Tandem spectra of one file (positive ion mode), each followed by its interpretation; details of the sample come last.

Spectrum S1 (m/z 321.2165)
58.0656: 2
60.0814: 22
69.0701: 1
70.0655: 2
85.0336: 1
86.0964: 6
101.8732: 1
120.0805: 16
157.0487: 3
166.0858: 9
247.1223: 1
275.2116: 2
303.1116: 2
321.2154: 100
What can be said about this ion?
Ion formula probably C18H29N2O3+. Observed at 7.3 min.
Peak assignments: m/z 58.0656 C3H8N+ | m/z 60.0814 C3H10N+ | m/z 69.0701 C5H9+ | m/z 70.0655 C4H8N+ | m/z 86.0964 C5H12N+ | m/z 120.0805 C8H10N+ | m/z 166.0858 C9H12NO2+ (loss of C9H17NO) | m/z 275.2116 C17H27N2O+ (loss of CH2O2) | m/z 321.2154 C18H29N2O3+ precursor

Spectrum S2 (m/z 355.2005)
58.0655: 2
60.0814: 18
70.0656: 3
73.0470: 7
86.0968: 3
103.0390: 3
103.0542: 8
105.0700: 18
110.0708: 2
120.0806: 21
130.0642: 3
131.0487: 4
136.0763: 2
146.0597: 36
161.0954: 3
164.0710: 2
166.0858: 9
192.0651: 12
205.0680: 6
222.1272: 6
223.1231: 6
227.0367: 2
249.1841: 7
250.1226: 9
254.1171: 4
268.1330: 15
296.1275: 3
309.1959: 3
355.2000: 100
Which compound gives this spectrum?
Composition C21H27N2O3+; not identified further. Class: Carboxylic acids and derivatives. Observed at 7.5 min.
Peak assignments: m/z 58.0655 C3H8N+ | m/z 60.0814 C3H10N+ | m/z 70.0656 C4H8N+ | m/z 86.0968 C5H12N+ | m/z 103.0390 C4H7O3+ | m/z 103.0542 C8H7+ | m/z 105.0700 C8H9+ | m/z 120.0806 C8H10N+ | m/z 130.0642 C9H8N+ | m/z 131.0487 C9H7O+ | m/z 136.0763 C8H10NO+ | m/z 146.0597 C9H8NO+ | m/z 161.0954 C11H13O+ (loss of C10H14N2O2) | m/z 164.0710 C9H10NO2+ (loss of C12H17NO) | m/z 166.0858 C9H12NO2+ (loss of C12H15NO) | m/z 192.0651 C10H10NO3+ (loss of C11H17N) | m/z 222.1272 C16H16N+ (loss of C5H11NO3) | m/z 223.1231 C15H15N2+ (loss of C6H12O3) | m/z 250.1226 C17H16NO+ (loss of C4H11NO2) | m/z 254.1171 C16H16NO2+ (loss of C5H11NO) | m/z 268.1330 C17H18NO2+ (loss of C4H9NO) | m/z 296.1275 C18H18NO3+ (loss of C3H9N) | m/z 309.1959 C20H25N2O+ (loss of CH2O2) | m/z 355.2000 C21H27N2O3+ precursor

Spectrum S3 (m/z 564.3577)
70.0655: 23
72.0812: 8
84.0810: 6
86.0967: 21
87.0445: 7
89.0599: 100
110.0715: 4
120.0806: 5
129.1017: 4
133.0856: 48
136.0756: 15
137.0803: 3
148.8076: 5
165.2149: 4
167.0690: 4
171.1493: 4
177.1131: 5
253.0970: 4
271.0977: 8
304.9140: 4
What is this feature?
Composition C24H54NO13+; not identified further. Class: Organooxygen compounds. Observed at 7.5 min.
Peak assignments: m/z 87.0445 C4H7O2+ | m/z 89.0599 C4H9O2+ | m/z 133.0856 C6H13O3+ | m/z 177.1131 C8H17O4+ | m/z 271.0977 C16H15O4+

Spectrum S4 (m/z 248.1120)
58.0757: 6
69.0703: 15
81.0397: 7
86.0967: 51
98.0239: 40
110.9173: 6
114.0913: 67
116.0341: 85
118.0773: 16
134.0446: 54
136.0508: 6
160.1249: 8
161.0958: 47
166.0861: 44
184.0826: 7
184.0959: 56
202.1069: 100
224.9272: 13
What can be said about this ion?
Ion C10H18NO6+, likely [M+H]+ of C10H17NO6; structure open. Observed at 7.5 min.
Possible structures for C10H17NO6 [M+H]+ (probability): CCC(C)C(NC(=O)C(O)CC(=O)O)C(=O)O (in silico) 0.16 | CCC(C)C(NC(=O)CC(O)C(=O)O)C(=O)O 0.05 | none of these 0.79
Peak assignments: m/z 69.0703 C5H9+ (loss of C5H9NO6) | m/z 86.0967 C5H12N+ (loss of C5H6O6) | m/z 98.0239 C4H4NO2+ (loss of C6H14O4) | m/z 114.0913 C6H12NO+ (loss of C4H6O5) | m/z 116.0341 C4H6NO3+ (loss of C6H12O3) | m/z 118.0773 C9H10+• | m/z 134.0446 C4H8NO4+ (loss of C6H10O2) | m/z 166.0861 C9H12NO2+ (loss of CH6O4) | m/z 184.0959 C9H14NO3+ (loss of CH2O2 + H2O) | m/z 202.1069 C9H16NO4+ (loss of CH2O2)

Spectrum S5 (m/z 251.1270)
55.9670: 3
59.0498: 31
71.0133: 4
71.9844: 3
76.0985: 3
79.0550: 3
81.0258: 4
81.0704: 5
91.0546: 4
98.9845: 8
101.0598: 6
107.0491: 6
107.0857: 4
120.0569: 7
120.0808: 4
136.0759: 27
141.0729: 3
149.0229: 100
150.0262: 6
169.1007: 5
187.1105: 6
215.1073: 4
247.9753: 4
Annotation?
Ion C14H19O4+, likely [M+H]+ of C14H18O4; structure open. Class: Benzene and substituted derivatives. Observed at 7.5 min.
Possible structures for C14H18O4 [M+H]+ (probability): Dipropyl phthalate, CCCOC(=O)c1ccccc1C(=O)OCCC 0.14 | 2-O-butyl 1-O-ethyl benzene-1,2-dicarboxylate, CCCCOC(=O)c1ccccc1C(=O)OCC 0.07 | Diisopropyl phthalate, CC(C)OC(=O)c1ccccc1C(=O)OC(C)C 0.04 | none of these 0.75
Peak assignments: m/z 59.0498 C3H7O+ (loss of C11H12O3) | m/z 81.0704 C6H9+ (loss of C8H10O4) | m/z 101.0598 C5H9O2+ (loss of C9H10O2) | m/z 107.0491 C7H7O+ (loss of C7H12O3) | m/z 107.0857 C8H11+ (loss of C6H8O4) | m/z 149.0229 C8H5O3+ (loss of C6H14O) | m/z 169.1007 C13H13+ (loss of CH6O4) | m/z 215.1073 C14H15O2+ (loss of 2 H2O)

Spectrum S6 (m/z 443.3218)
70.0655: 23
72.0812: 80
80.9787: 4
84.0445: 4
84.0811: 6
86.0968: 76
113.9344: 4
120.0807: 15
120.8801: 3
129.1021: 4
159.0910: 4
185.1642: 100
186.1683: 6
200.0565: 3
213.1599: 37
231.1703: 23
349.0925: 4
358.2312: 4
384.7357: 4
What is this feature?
Ion C22H43N4O5+, likely [M+H]+ of C22H42N4O5; structure open. Class: Polypeptides. Observed at 7.5 min.
Peak assignments: m/z 70.0655 C4H8N+ | m/z 72.0812 C4H10N+ | m/z 84.0445 C4H6NO+ | m/z 84.0811 C5H10N+ | m/z 86.0968 C5H12N+ | m/z 120.0807 C8H10N+ | m/z 185.1642 C10H21N2O+ | m/z 213.1599 C11H21N2O2+ | m/z 231.1703 C11H23N2O3+

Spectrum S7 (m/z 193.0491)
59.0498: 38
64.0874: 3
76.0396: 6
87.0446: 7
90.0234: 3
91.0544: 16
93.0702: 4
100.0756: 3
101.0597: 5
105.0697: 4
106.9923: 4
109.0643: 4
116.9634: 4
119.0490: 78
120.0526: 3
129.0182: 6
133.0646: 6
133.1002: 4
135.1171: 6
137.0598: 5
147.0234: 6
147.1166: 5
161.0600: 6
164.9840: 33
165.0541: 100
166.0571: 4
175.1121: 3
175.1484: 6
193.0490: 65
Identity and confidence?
Composition C10H9O4+; not identified further. Possibly formed in the source. Observed at 7.6 min.
Peak assignments: m/z 91.0544 C7H7+ (loss of C3H2O4) | m/z 105.0697 C8H9+ (loss of C2O4) | m/z 119.0490 C8H7O+ (loss of C2H2O3) | m/z 129.0182 C5H5O4+ (loss of C5H4) | m/z 137.0598 C8H9O2+ (loss of C2O2) | m/z 165.0541 C9H9O3+ (loss of CO) | m/z 193.0490 C10H9O4+ precursor

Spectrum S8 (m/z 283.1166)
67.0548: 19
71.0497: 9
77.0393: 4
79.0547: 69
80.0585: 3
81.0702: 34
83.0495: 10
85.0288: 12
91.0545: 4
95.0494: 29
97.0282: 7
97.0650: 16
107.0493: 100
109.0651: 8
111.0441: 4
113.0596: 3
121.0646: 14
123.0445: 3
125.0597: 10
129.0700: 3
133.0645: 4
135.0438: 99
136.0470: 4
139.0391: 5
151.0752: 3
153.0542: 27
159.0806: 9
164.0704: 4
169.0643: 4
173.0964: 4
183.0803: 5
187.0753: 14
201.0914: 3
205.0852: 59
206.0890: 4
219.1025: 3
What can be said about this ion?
Ion C14H19O6+, likely [M+H]+ of C14H18O6; structure open. Observed at 7.6 min.
Possible structures for C14H18O6 [M+H]+ (probability): CC1CC=CC(=O)OC(C)CC(O)C(=O)C=CC(=O)O1 0.13 | none of these 0.87
Peak assignments: m/z 67.0548 C5H7+ | m/z 71.0497 C4H7O+ | m/z 79.0547 C6H7+ | m/z 81.0702 C6H9+ | m/z 83.0495 C5H7O+ | m/z 85.0288 C4H5O2+ (loss of C10H14O4) | m/z 95.0494 C6H7O+ (loss of C8H12O5) | m/z 97.0282 C5H5O2+ (loss of C9H14O4) | m/z 97.0650 C6H9O+ (loss of C8H10O5) | m/z 107.0493 C7H7O+ (loss of C7H12O5) | m/z 109.0651 C7H9O+ (loss of C7H10O5) | m/z 121.0646 C8H9O+ (loss of C6H10O5) | m/z 125.0597 C7H9O2+ (loss of C7H10O4) | m/z 135.0438 C8H7O2+ (loss of C6H12O4) | m/z 139.0391 C7H7O3+ (loss of C7H12O3) | m/z 153.0542 C8H9O3+ (loss of C6H10O3) | m/z 159.0806 C11H11O+ (loss of C3H8O5) | m/z 169.0643 C12H9O+ (loss of C2H10O5) | m/z 173.0964 C12H13O+ (loss of C2H6O5) | m/z 183.0803 C13H11O+ (loss of CH8O5) | m/z 187.0753 C12H11O2+ (loss of C2H8O4) | m/z 205.0852 C12H13O3+ (loss of C2H6O3)

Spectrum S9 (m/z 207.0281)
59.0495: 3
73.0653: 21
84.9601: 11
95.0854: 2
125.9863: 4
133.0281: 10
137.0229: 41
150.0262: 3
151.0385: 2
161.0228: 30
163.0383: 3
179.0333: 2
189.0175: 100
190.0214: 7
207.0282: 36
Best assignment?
Composition C10H7O5+; not identified further. Observed at 7.6 min.
Peak assignments: m/z 133.0281 C8H5O2+ (loss of C2H2O3) | m/z 137.0229 C7H5O3+ (loss of C3H2O2) | m/z 161.0228 C9H5O3+ (loss of CH2O2) | m/z 207.0282 C10H7O5+ precursor

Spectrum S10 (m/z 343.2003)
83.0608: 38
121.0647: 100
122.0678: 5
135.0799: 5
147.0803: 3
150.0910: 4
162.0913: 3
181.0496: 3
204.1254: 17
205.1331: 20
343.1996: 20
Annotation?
Ion C20H27N2O3+, likely [M+H]+ of C20H26N2O3; structure open. Observed at 7.7 min.
Peak assignments: m/z 83.0608 C4H7N2+ | m/z 121.0647 C8H9O+ | m/z 135.0799 C9H11O+ | m/z 204.1254 C12H16N2O+• | m/z 205.1331 C12H17N2O+ (loss of C8H10O2) | m/z 343.1996 C20H27N2O3+ precursor

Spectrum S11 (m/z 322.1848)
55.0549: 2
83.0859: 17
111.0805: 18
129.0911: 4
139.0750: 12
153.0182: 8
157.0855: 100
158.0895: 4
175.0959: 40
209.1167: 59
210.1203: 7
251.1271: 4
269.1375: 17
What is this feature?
Ion C14H28NO7+, likely [M+NH4]+ of C14H24O7; structure open. Observed at 7.7 min.
Peak assignments: m/z 83.0859 C6H11+ | m/z 111.0805 C7H11O+ | m/z 129.0911 C7H13O2+ (loss of C7H15NO5) | m/z 139.0750 C8H11O2+ (loss of C6H17NO5) | m/z 153.0182 C7H5O4+ (loss of C7H23NO3) | m/z 157.0855 C8H13O3+ (loss of C6H15NO4) | m/z 175.0959 C8H15O4+ (loss of C6H13NO3) | m/z 209.1167 C12H17O3+ (loss of C2H11NO4) | m/z 251.1271 C14H19O4+ (loss of H9NO3) | m/z 269.1375 C14H21O5+ (loss of 2 H2O + NH3)

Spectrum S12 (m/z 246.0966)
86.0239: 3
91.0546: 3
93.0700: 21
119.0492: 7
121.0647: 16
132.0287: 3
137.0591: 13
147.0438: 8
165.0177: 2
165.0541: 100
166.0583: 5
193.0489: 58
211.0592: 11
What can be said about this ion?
Ion C10H16NO6+, likely [M+NH4]+ of C10H12O6; structure open. Observed at 7.7 min.
Peak assignments: m/z 93.0700 C7H9+ (loss of C3H7NO6) | m/z 119.0492 C8H7O+ (loss of C2H9NO5) | m/z 121.0647 C8H9O+ (loss of C2H7NO5) | m/z 137.0591 C8H9O2+ (loss of C2H7NO4) | m/z 147.0438 C9H7O2+ (loss of CH9NO4) | m/z 165.0541 C9H9O3+ (loss of CH7NO3) | m/z 193.0489 C10H9O4+ (loss of 2 H2O + NH3) | m/z 211.0592 C10H11O5+ (loss of H2O + NH3)

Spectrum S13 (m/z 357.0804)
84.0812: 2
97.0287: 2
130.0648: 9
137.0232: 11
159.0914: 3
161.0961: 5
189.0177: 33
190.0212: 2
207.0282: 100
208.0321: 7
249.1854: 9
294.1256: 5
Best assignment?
Composition C15H17O10+; not identified further. Observed at 7.7 min.
Peak assignments: m/z 137.0232 C7H5O3+ | m/z 161.0961 C11H13O+ (loss of C4H4O9) | m/z 207.0282 C10H7O5+ (loss of C5H10O5)

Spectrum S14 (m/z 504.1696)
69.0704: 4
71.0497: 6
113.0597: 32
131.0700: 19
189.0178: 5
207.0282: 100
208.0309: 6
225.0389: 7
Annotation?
Best formula C21H26O13 as [M+NH4]+; not identified further. Observed at 7.7 min.
Peak assignments: m/z 69.0704 C5H9+ | m/z 71.0497 C4H7O+ | m/z 113.0597 C6H9O2+ | m/z 131.0700 C6H11O3+ | m/z 207.0282 C10H7O5+ | m/z 225.0389 C10H9O6+

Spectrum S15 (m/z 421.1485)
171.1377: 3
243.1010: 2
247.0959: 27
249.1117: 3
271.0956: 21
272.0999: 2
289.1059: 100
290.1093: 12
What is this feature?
Ion C21H25O9+, likely [M+H]+ of C21H24O9; structure open. Observed at 7.7 min.
Peak assignments: m/z 247.0959 C14H15O4+ (loss of C7H10O5) | m/z 271.0956 C16H15O4+ (loss of C5H10O5) | m/z 289.1059 C16H17O5+ (loss of C5H8O4)

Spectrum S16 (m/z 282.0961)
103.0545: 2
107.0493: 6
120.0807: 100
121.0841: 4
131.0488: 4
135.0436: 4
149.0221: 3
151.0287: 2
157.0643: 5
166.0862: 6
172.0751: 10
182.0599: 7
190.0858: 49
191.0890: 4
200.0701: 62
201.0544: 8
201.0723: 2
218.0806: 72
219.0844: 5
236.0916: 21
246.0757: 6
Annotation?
Ion C13H16NO6+, likely [M+H]+ of C13H15NO6; structure open. Observed at 7.8 min.
Possible structures for C13H15NO6 [M+H]+ (probability): O=C(O)CC(O)C(=O)NC(Cc1ccccc1)C(=O)O (in silico) 0.15 | O=C(CC(O)C(=O)O)NC(Cc1ccccc1)C(=O)O (in silico) 0.07 | none of these 0.78
Peak assignments: m/z 107.0493 C7H7O+ (loss of C6H9NO5) | m/z 120.0807 C8H10N+ (loss of C5H6O6) | m/z 131.0488 C9H7O+ (loss of C4H9NO5) | m/z 157.0643 C11H9O+ (loss of C2H7NO5) | m/z 166.0862 C9H12NO2+ (loss of C4H4O4) | m/z 172.0751 C11H10NO+ (loss of C2H6O5) | m/z 182.0599 C12H8NO+ (loss of CH8O5) | m/z 190.0858 C11H12NO2+ (loss of C2H4O4) | m/z 200.0701 C12H10NO2+ (loss of CH6O4) | m/z 201.0544 C12H9O3+ (loss of CH7NO3) | m/z 218.0806 C12H12NO3+ (loss of CH2O2 + H2O) | m/z 236.0916 C12H14NO4+ (loss of CH2O2) | m/z 246.0757 C13H12NO4+ (loss of 2 H2O)

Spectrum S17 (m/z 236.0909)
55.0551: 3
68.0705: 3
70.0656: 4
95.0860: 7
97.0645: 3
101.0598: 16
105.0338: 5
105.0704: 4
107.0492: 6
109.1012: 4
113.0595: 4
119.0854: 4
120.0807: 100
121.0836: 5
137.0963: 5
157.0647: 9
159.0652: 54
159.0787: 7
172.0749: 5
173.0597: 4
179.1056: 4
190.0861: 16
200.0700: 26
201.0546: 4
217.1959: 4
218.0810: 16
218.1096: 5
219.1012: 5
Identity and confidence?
Composition C12H14NO4+; not identified further. Observed at 7.8 min.
Peak assignments: m/z 70.0656 C4H8N+ (loss of C8H6O4) | m/z 95.0860 C7H11+ (loss of C5H3NO4) | m/z 101.0598 C5H9O2+ (loss of C7H5NO2) | m/z 105.0338 C7H5O+ (loss of C5H9NO3) | m/z 107.0492 C7H7O+ (loss of C5H7NO3) | m/z 119.0854 C9H11+ (loss of C3H3NO4) | m/z 120.0807 C8H10N+ (loss of C4H4O4) | m/z 137.0963 C9H13O+ (loss of C3HNO3) | m/z 157.0647 C11H9O+ (loss of CH5NO3) | m/z 159.0652 C7H11O4+ (loss of C5H3N) | m/z 172.0749 C11H10NO+ (loss of CH2O2 + H2O) | m/z 173.0597 C11H9O2+ (loss of CH5NO2) | m/z 190.0861 C11H12NO2+ (loss of CH2O2) | m/z 200.0700 C12H10NO2+ (loss of 2 H2O) | m/z 218.0810 C12H12NO3+ (loss of H2O)

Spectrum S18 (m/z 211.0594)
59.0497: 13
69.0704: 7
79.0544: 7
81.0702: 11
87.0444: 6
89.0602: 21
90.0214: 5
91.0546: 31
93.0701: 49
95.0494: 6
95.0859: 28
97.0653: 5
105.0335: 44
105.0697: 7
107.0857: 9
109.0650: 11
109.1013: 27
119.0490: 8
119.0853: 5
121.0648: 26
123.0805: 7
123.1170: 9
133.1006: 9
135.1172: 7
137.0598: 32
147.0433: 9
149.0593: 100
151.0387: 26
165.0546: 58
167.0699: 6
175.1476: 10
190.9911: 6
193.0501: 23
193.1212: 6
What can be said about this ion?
Ion C10H11O5+, likely [M+H]+ of C10H10O5; structure open. Observed at 7.8 min.
Peak assignments: m/z 59.0497 C3H7O+ (loss of C7H4O4) | m/z 79.0544 C6H7+ (loss of C4H4O5) | m/z 81.0702 C6H9+ (loss of C4H2O5) | m/z 87.0444 C4H7O2+ (loss of C6H4O3) | m/z 91.0546 C7H7+ (loss of C3H4O5) | m/z 93.0701 C7H9+ (loss of C3H2O5) | m/z 95.0494 C6H7O+ (loss of C4H4O4) | m/z 95.0859 C7H11+ (loss of C3O5) | m/z 97.0653 C6H9O+ (loss of C4H2O4) | m/z 105.0335 C7H5O+ (loss of C3H6O4) | m/z 105.0697 C8H9+ (loss of C2H2O5) | m/z 109.0650 C7H9O+ (loss of C3H2O4) | m/z 119.0490 C8H7O+ (loss of C2H4O4) | m/z 121.0648 C8H9O+ (loss of C2H2O4) | m/z 123.0805 C8H11O+ (loss of C2O4) | m/z 137.0598 C8H9O2+ (loss of C2H2O3) | m/z 147.0433 C9H7O2+ (loss of CH2O2 + H2O) | m/z 149.0593 C9H9O2+ (loss of CH2O3) | m/z 151.0387 C8H7O3+ (loss of C2H4O2) | m/z 165.0546 C9H9O3+ (loss of CH2O2) | m/z 167.0699 C9H11O3+ (loss of CO2) | m/z 193.0501 C10H9O4+ (loss of H2O)

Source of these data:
The study covers: Bacteria, Fungi
Instrument: Q Exactive Plus
Preparation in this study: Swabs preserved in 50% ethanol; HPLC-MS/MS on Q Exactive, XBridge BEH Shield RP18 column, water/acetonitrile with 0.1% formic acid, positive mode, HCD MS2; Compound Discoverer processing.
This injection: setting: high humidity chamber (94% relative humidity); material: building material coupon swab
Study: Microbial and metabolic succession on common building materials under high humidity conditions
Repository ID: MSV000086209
